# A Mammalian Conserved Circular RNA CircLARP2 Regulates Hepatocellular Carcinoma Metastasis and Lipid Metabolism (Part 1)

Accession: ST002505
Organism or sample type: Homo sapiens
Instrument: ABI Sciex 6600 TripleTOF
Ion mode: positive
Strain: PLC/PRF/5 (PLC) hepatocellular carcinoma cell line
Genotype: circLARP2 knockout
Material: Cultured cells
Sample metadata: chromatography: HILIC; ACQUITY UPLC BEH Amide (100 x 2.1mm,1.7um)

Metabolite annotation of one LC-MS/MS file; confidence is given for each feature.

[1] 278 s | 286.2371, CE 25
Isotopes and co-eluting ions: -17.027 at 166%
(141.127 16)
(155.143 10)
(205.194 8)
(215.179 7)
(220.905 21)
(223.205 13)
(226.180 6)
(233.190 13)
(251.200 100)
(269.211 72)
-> Likely formula C16H28O3 ([M+NH4]+, ion C16H32NO3+). Confidence 0.84.

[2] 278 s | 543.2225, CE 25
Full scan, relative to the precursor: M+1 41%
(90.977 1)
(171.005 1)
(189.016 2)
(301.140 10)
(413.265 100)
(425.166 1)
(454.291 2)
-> Unassigned.

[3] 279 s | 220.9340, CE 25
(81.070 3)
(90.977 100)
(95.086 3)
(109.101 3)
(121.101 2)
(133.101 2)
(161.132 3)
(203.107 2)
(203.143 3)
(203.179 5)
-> No confident match or formula.

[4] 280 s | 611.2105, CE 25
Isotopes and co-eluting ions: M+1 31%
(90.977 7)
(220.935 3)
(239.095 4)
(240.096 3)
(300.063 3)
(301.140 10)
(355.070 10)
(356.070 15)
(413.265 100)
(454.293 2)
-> No confident match or formula.

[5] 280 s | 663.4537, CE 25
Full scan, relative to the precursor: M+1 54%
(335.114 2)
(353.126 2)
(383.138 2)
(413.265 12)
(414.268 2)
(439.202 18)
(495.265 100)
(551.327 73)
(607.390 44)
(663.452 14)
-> [M+H]+ of Tris(2,4-di-tert-butylphenyl)phosphate (C42H63O4P); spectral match. CC(C)(C)c1ccc(OP(=O)(Oc2ccc(C(C)(C)C)cc2C(C)(C)C)Oc2ccc(C(C)(C)C)cc2C(C)(C)C)c(C(C)(C)C)c1. Class: Organic acids and derivatives / Organic phosphoric acids and derivatives.

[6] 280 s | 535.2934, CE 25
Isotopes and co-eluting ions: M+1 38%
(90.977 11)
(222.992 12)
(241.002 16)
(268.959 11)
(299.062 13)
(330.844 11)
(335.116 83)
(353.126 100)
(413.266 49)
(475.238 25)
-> Unassigned.

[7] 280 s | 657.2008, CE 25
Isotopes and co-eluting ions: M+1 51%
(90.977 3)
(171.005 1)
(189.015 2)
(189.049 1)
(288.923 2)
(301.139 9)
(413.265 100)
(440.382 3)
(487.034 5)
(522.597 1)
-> No annotation.

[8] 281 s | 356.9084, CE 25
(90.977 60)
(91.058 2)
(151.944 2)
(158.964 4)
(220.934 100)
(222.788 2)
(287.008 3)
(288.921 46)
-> Unassigned.
